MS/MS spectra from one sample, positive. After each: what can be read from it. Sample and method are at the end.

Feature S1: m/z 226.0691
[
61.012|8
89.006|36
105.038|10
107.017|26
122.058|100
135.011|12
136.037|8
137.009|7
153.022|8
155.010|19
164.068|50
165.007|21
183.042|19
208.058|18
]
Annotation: The ion is C8H13NNaO5+. Another ion of the same compound would help confirm this. (p = 0.97). Retention time: 95 s.
Peak formulas, by exact mass: 122.058 C5H9NNaO+ | 136.037 C5H7NNaO2+ (C3H6O3 lost) | 164.068 C7H11NNaO2+ (CH2O3 lost) | 208.058 C8H11NNaO4+ (H2O lost)

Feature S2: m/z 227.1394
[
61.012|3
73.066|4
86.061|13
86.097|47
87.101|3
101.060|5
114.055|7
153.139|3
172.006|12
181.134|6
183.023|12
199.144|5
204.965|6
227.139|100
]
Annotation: The ion is C11H19N2O3+. Likely class: Carboxylic acids and derivatives. (p = 1.00). Retention time: 197 s.
Peak formulas, by exact mass: 73.066 C4H9O+ | 86.061 C4H8NO+ | 86.097 C5H12N+ | 101.060 C5H9O2+ | 114.055 C5H8NO2+ | 153.139 C9H17N2+ (C2H2O3 lost) | 181.134 C10H17N2O+ (CH2O2 lost) | 199.144 C10H19N2O2+ (CO lost) | 227.139 precursor

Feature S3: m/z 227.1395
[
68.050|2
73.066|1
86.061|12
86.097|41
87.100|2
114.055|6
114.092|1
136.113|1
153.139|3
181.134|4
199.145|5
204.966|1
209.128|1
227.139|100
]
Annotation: The ion is C11H19N2O3+. Likely class: Carboxylic acids and derivatives. (p = 1.00). Retention time: 175 s.
Peak formulas, by exact mass: 86.061 C4H8NO+ | 86.097 C5H12N+ | 114.055 C5H8NO2+ | 153.139 C9H17N2+ (C2H2O3 lost) | 181.134 C10H17N2O+ (CH2O2 lost) | 199.145 C10H19N2O2+ (CO lost) | 227.139 precursor

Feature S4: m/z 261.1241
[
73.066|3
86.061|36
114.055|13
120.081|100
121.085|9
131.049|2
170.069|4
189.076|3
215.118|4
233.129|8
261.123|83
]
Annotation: Ion C14H17N2O3+, likely [M+H]+ of C14H16N2O3; structure open. Likely class: Carboxylic acids and derivatives. (p = 0.99). Retention time: 197 s.
Peak formulas, by exact mass: 86.061 C4H8NO+ | 114.055 C5H8NO2+ | 120.081 C8H10N+ | 215.118 C13H15N2O+ (CH2O2 lost) | 233.129 C13H17N2O2+ (CO lost) | 261.123 precursor
Candidates for C14H16N2O3 [M+H]+, with the chance of each: cyclo(Phe-4-Hyp), O=C1C(Cc2ccccc2)N=C(O)C2CC(O)CN12 0.21 | cyclo(-L-Phe-D-6-Hyp), O=C1C(Cc2ccccc2)N=C(O)C2(O)CCCN12 0.16 | none of these 0.63

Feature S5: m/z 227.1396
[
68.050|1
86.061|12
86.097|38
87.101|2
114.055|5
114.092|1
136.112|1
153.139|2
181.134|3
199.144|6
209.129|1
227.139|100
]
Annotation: The ion is C11H19N2O3+. Likely class: Carboxylic acids and derivatives. (p = 1.00). Retention time: 164 s.
Peak formulas, by exact mass: 86.061 C4H8NO+ | 86.097 C5H12N+ | 114.055 C5H8NO2+ | 153.139 C9H17N2+ (C2H2O3 lost) | 181.134 C10H17N2O+ (CH2O2 lost) | 199.144 C10H19N2O2+ (CO lost) | 227.139 precursor

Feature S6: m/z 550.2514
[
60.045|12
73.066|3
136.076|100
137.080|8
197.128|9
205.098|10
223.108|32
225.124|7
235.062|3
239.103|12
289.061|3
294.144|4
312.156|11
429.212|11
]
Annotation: Ion C25H36N5O9+, likely [M+H]+ of C25H35N5O9; structure open. Likely class: Polypeptides. (p = 0.95). Retention time: 173 s.
Peak formulas, by exact mass: 60.045 C2H6NO+ | 136.076 C8H10NO+ | 197.128 C10H17N2O2+ | 205.098 C11H13N2O2+ | 223.108 C11H15N2O3+ | 225.124 C11H17N2O3+ | 239.103 C11H15N2O4+ | 312.156 C14H22N3O5+
Candidates for C25H35N5O9 [M+H]+, with the chance of each: CC(C)CC(NC(=O)C1CCC(=O)N1)C(=O)NC(CO)C(=O)NC(Cc1ccc(O)cc1)C(=O)NCC(=O)O (in silico) 0.12 | CCC(C)C(NC(=O)C1CCC(=O)N1)C(=O)NC(CO)C(=O)NC(Cc1ccc(O)cc1)C(=O)NCC(=O)O (in silico) 0.04 | none of these 0.84

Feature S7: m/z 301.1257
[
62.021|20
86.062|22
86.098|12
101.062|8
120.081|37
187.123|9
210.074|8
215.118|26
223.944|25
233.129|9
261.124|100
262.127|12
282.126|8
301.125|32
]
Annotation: No confident match or formula. Retention time: 159 s.

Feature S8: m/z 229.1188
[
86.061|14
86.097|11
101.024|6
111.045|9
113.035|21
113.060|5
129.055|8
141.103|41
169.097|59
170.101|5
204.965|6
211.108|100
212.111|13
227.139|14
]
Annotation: Ion C10H17N2O4+, likely [M+H]+ of C10H16N2O4; structure open. Likely class: Carboxylic acids and derivatives. (p = 0.99). Retention time: 142 s.
Peak formulas, by exact mass: 86.061 C4H8NO+ | 86.097 C5H12N+ | 101.024 C4H5O3+ | 111.045 C6H7O2+ | 113.035 C4H5N2O2+ | 113.060 C6H9O2+ | 129.055 C6H9O3+ | 141.103 C7H13N2O+ (C3H4O3 lost) | 169.097 C8H13N2O2+ (C2H4O2 lost) | 211.108 C10H15N2O3+ (H2O lost)

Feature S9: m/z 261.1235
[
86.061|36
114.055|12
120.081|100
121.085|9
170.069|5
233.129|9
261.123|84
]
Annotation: Tentative: cyclo(Phe-4-Hyp) (C14H16N2O3, [M+H]+), O=C1NC(Cc2ccccc2)C(=O)N2CC(O)CC12, or a close isomer. The isomer cyclo(-L-Phe-D-6-Hyp) (O=C1C(Cc2ccccc2)NC(=O)C2(O)CCCN12) fits about as well. Class: Organic acids and derivatives / Carboxylic acids and derivatives. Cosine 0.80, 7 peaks. Retention time: 187 s.
Peak formulas, by exact mass: 114.055 C5H8NO2+ | 120.081 C8H10N+ | 233.129 C13H17N2O2+ (CO lost) | 261.123 precursor

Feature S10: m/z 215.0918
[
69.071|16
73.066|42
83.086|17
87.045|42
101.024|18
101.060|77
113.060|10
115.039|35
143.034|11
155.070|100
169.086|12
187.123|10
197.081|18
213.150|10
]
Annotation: Best ion formula, uncertain: C10H15O5+. (p = 0.88). Retention time: 200 s.
Peak formulas, by exact mass: 69.071 C5H9+ | 73.066 C4H9O+ | 83.086 C6H11+ | 87.045 C4H7O2+ | 101.024 C4H5O3+ | 101.060 C5H9O2+ | 113.060 C6H9O2+ | 115.039 C5H7O3+ | 143.034 C6H7O4+ (C4H8O lost) | 155.070 C8H11O3+ (C2H4O2 lost) | 169.086 C9H13O3+ (CH2O2 lost) | 197.081 C10H13O4+ (H2O lost)

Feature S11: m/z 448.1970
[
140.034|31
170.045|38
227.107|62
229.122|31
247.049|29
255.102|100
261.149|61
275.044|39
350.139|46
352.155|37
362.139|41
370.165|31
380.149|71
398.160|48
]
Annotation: Ion C23H30NO8+, likely [M+H]+ of C23H29NO8; structure open. (p = 0.97). Retention time: 147 s.
Peak formulas, by exact mass: 140.034 C6H6NO3+ | 170.045 C7H8NO4+ | 227.107 C15H15O2+ | 229.122 C15H17O2+ | 247.049 C12H9NO5+• | 255.102 C16H15O3+ | 261.149 C16H21O3+ | 275.044 C13H9NO6+• | 350.139 C21H20NO4+ (C2H10O4 lost) | 352.155 C21H22NO4+ (C2H8O4 lost) | 362.139 C22H20NO4+ (CH10O4 lost) | 370.165 C21H24NO5+ (C2H6O3 lost) | 380.149 C22H22NO5+ (CH8O3 lost) | 398.160 C22H24NO6+ (CH6O2 lost)

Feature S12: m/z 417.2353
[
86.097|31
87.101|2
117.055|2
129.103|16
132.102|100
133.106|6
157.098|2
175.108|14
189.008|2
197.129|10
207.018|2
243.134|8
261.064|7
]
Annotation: No annotation. Retention time: 180 s.

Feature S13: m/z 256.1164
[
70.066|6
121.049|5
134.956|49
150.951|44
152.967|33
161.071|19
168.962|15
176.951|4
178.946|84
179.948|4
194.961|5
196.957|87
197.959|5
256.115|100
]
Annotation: No confident match or formula. Retention time: 100 s.

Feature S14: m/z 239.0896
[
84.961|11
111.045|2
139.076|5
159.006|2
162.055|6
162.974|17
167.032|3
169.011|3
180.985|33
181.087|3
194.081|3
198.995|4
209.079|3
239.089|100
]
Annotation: Not annotated. Retention time: 162 s.

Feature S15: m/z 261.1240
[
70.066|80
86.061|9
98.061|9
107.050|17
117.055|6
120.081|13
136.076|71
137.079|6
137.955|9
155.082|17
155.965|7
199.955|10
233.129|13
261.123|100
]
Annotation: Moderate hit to cyclo(tyrosyl-prolyl), O=C1C(Cc2ccc(O)cc2)N=C(O)C2CCCN12; C14H16N2O3 as [M+H]+. The formula is firmer than the structure. (Organic acids and derivatives > Carboxylic acids and derivatives). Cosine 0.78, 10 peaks. Retention time: 140 s.
Peak formulas, by exact mass: 70.066 C4H8N+ | 98.061 C5H8NO+ | 107.050 C7H7O+ | 136.076 C8H10NO+ | 155.082 C7H11N2O2+ | 233.129 C13H17N2O2+ (CO lost) | 261.123 precursor

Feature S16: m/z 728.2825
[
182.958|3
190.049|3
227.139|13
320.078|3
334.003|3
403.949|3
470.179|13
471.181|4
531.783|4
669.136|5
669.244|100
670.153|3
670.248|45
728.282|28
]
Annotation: No annotation. Retention time: 154 s.

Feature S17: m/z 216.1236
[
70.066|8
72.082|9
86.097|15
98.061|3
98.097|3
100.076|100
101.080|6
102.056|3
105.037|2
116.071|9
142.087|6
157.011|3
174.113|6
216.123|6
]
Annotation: The ion is C10H18NO4+. (p = 0.99). Retention time: 99 s.
Peak formulas, by exact mass: 70.066 C4H8N+ | 72.082 C4H10N+ | 86.097 C5H12N+ | 100.076 C5H10NO+ | 116.071 C5H10NO2+ | 142.087 C7H12NO2+ (C3H6O2 lost) | 174.113 C8H16NO3+ (C2H2O lost) | 216.123 precursor

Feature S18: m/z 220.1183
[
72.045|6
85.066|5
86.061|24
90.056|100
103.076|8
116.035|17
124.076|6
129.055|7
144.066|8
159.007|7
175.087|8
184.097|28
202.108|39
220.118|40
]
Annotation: C9H17NO5, [M+H]+: pantothenic acid or an isomer (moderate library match). C(C)(C)(CO)C(O)C(=O)NCCC(=O)O. Compound class: Organic oxygen compounds > Organooxygen compounds. Retention time: 103 s.
Peak formulas, by exact mass: 72.045 C3H6NO+ | 85.066 C5H9O+ | 90.056 C3H8NO2+ | 103.076 C5H11O2+ | 116.035 C4H6NO3+ | 124.076 C7H10NO+ (C2H8O4 lost) | 184.097 C9H14NO3+ (2 H2O lost) | 202.108 C9H16NO4+ (H2O lost) | 220.118 precursor

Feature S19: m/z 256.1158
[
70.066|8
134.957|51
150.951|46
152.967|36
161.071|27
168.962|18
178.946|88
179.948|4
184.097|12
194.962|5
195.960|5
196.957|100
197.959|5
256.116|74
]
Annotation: No annotation. Retention time: 111 s.

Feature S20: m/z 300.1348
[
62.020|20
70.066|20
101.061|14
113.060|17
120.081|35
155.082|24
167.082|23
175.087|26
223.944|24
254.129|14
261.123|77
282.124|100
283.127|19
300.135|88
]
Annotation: Ion C16H18N3O3+, likely [M+H]+ of C16H17N3O3; structure open. (p = 0.78). Retention time: 203 s.
Peak formulas, by exact mass: 70.066 C4H8N+ | 101.061 C5H9O2+ | 113.060 C6H9O2+ | 120.081 C8H10N+ | 155.082 C7H11N2O2+ | 167.082 C8H11N2O2+ | 175.087 C10H11N2O+ | 254.129 C15H16N3O+ (CH2O2 lost) | 261.123 C14H17N2O3+ (C2HN lost) | 282.124 C16H16N3O2+ (H2O lost) | 300.135 precursor
Candidates for C16H17N3O3 [M+H]+, with the chance of each: O=C1C2CC3(O)c4ccccc4NC3N2C(=O)C2CCCN12 0.43 | none of these 0.57

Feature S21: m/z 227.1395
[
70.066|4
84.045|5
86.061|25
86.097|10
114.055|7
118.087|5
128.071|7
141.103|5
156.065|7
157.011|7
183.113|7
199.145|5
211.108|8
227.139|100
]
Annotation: The ion is C11H19N2O3+. Likely class: Carboxylic acids and derivatives. (p = 1.00). Retention time: 131 s.
Peak formulas, by exact mass: 70.066 C4H8N+ | 84.045 C4H6NO+ | 86.061 C4H8NO+ | 86.097 C5H12N+ | 114.055 C5H8NO2+ | 118.087 C5H12NO2+ | 128.071 C6H10NO2+ (C5H9NO lost) | 141.103 C7H13N2O+ (C4H6O2 lost) | 156.065 C7H10NO3+ (C4H9N lost) | 183.113 C9H15N2O2+ (C2H4O lost) | 199.145 C10H19N2O2+ (CO lost) | 211.108 C10H15N2O3+ (CH4 lost) | 227.139 precursor

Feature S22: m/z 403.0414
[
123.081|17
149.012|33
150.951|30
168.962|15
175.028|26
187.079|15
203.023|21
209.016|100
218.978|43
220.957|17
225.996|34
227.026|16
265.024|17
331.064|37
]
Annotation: No annotation. Retention time: 96 s.

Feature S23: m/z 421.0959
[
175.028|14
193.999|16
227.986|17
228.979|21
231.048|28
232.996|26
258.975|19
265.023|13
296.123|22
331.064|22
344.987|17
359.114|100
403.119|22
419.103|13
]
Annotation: No confident match or formula. Retention time: 93 s.

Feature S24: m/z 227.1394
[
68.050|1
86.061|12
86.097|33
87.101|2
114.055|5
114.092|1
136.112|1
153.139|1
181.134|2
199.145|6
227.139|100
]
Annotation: The ion is C11H19N2O3+. Likely class: Carboxylic acids and derivatives. (p = 1.00). Retention time: 154 s.
Peak formulas, by exact mass: 86.061 C4H8NO+ | 86.097 C5H12N+ | 114.055 C5H8NO2+ | 153.139 C9H17N2+ (C2H2O3 lost) | 181.134 C10H17N2O+ (CH2O2 lost) | 199.145 C10H19N2O2+ (CO lost) | 227.139 precursor

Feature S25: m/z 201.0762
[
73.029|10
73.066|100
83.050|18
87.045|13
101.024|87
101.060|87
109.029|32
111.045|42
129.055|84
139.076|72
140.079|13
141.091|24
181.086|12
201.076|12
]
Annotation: Best ion formula, uncertain: C9H13O5+. (p = 0.82). Retention time: 198 s.
Peak formulas, by exact mass: 73.029 C3H5O2+ | 73.066 C4H9O+ | 83.050 C5H7O+ | 87.045 C4H7O2+ | 101.024 C4H5O3+ | 101.060 C5H9O2+ | 109.029 C6H5O2+ (C3H8O3 lost) | 111.045 C6H7O2+ (C3H6O3 lost) | 129.055 C6H9O3+ (C3H4O2 lost) | 139.076 C8H11O2+ (CH2O3 lost) | 201.076 precursor

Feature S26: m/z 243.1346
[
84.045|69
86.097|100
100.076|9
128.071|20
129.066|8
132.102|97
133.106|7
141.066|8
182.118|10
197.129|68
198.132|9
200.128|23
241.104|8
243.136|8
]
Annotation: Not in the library, but it fragments like Pyroglutamylvaline (CC(C)C(NC(=O)C1CCC(=O)N1)C(=O)O) offset by +14.0157 = +CH2. Ion C11H19N2O4+, neutral C11H18N2O4. Treat the relationship as a lead only. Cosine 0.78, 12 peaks. Retention time: 178 s.
Peak formulas, by exact mass: 84.045 C4H6NO+ | 86.097 C5H12N+ | 100.076 C5H10NO+ | 129.066 C5H9N2O2+ | 132.102 C6H14NO2+ | 197.129 C10H17N2O2+ (CH2O2 lost) | 243.136 precursor

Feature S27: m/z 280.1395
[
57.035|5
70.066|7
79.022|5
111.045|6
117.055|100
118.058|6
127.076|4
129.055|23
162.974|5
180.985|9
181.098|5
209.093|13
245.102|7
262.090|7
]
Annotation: Ion C11H22NO7+, likely [M+NH4]+ of C11H18O7; structure open. (p = 0.91). Retention time: 145 s.
Peak formulas, by exact mass: 57.035 C3H5O+ | 111.045 C6H7O2+ | 117.055 C5H9O3+ | 127.076 C7H11O2+ | 129.055 C6H9O3+ | 245.102 C11H17O6+ (H2O + NH3 lost)

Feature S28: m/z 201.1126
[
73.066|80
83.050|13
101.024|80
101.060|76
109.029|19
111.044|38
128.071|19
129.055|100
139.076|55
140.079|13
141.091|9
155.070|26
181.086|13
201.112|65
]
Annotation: The ion is C10H17O4+. (p = 0.97). Retention time: 176 s.
Peak formulas, by exact mass: 73.066 C4H9O+ | 83.050 C5H7O+ | 101.024 C4H5O3+ | 101.060 C5H9O2+ | 109.029 C6H5O2+ (C4H12O2 lost) | 111.044 C6H7O2+ (C4H10O2 lost) | 129.055 C6H9O3+ (C4H8O lost) | 139.076 C8H11O2+ (C2H6O2 lost) | 141.091 C8H13O2+ (C2H4O2 lost) | 155.070 C8H11O3+ (C2H6O lost) | 201.112 precursor

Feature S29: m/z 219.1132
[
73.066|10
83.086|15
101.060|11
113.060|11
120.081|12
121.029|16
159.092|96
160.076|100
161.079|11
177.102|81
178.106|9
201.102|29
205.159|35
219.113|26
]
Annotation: Ion C12H15N2O2+, likely [M+H]+ of C12H14N2O2; structure open. (p = 0.93). Retention time: 200 s.
Peak formulas, by exact mass: 73.066 C4H9O+ | 83.086 C6H11+ | 101.060 C5H9O2+ | 113.060 C6H9O2+ | 120.081 C8H10N+ (C4H5NO2 lost) | 121.029 C7H5O2+ (C5H10N2 lost) | 159.092 C10H11N2+ (C2H4O2 lost) | 160.076 C10H10NO+ (C2H5NO lost) | 177.102 C10H13N2O+ (C2H2O lost) | 201.102 C12H13N2O+ (H2O lost)

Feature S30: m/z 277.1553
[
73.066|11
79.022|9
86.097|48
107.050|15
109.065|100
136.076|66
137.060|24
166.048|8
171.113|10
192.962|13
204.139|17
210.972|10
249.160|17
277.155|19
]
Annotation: Ion C15H21N2O3+, likely [M+H]+ of C15H20N2O3; structure open. Likely class: Carboxylic acids and derivatives. (p = 0.97). Retention time: 195 s.
Peak formulas, by exact mass: 73.066 C4H9O+ | 86.097 C5H12N+ | 107.050 C7H7O+ | 109.065 C7H9O+ | 136.076 C8H10NO+ | 137.060 C8H9O2+ | 171.113 C8H15N2O2+ | 204.139 C13H18NO+ (C2H3NO2 lost) | 249.160 C14H21N2O2+ (CO lost) | 277.155 precursor

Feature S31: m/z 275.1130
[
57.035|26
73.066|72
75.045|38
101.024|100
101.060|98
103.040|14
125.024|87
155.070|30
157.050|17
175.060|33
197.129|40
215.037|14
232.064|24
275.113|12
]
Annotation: The ion is C12H19O7+. (p = 0.92). Retention time: 134 s.
Peak formulas, by exact mass: 57.035 C3H5O+ | 73.066 C4H9O+ | 75.045 C3H7O2+ | 101.024 C4H5O3+ | 101.060 C5H9O2+ | 103.040 C4H7O3+ | 125.024 C6H5O3+ | 155.070 C8H11O3+ | 157.050 C7H9O4+ | 175.060 C7H11O5+ | 275.113 precursor

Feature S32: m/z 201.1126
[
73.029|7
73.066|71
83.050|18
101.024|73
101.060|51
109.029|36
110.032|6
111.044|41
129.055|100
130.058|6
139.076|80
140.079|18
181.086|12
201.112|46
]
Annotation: The ion is C10H17O4+. (p = 0.97). Retention time: 166 s.
Peak formulas, by exact mass: 73.029 C3H5O2+ | 73.066 C4H9O+ | 83.050 C5H7O+ | 101.024 C4H5O3+ | 101.060 C5H9O2+ | 109.029 C6H5O2+ (C4H12O2 lost) | 111.044 C6H7O2+ (C4H10O2 lost) | 129.055 C6H9O3+ (C4H8O lost) | 139.076 C8H11O2+ (C2H6O2 lost) | 201.112 precursor

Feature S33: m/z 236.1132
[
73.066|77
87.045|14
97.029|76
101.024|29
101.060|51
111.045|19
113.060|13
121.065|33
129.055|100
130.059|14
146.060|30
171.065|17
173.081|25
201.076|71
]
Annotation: The ion is C9H18NO6+. (p = 0.96). Retention time: 163 s.
Peak formulas, by exact mass: 73.066 C4H9O+ | 87.045 C4H7O2+ | 97.029 C5H5O2+ | 101.024 C4H5O3+ | 101.060 C5H9O2+ | 111.045 C6H7O2+ | 113.060 C6H9O2+ | 121.065 C8H9O+ | 129.055 C6H9O3+ | 171.065 C8H11O4+ (CH7NO2 lost) | 173.081 C8H13O4+ (CH5NO2 lost) | 201.076 C9H13O5+ (H2O + NH3 lost)

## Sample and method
Organism or sample type: Fusarium fujikuroi
Instrument: Q Exactive
Study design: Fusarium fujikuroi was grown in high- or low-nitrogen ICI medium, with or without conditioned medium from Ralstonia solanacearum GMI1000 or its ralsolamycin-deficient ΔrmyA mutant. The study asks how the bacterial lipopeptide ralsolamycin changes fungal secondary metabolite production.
Treatment: unconditioned medium control
Material: culture extract
Medium: low-nitrogen ICI medium (6 mM NH4NO3)
Title: Fusarium
Repository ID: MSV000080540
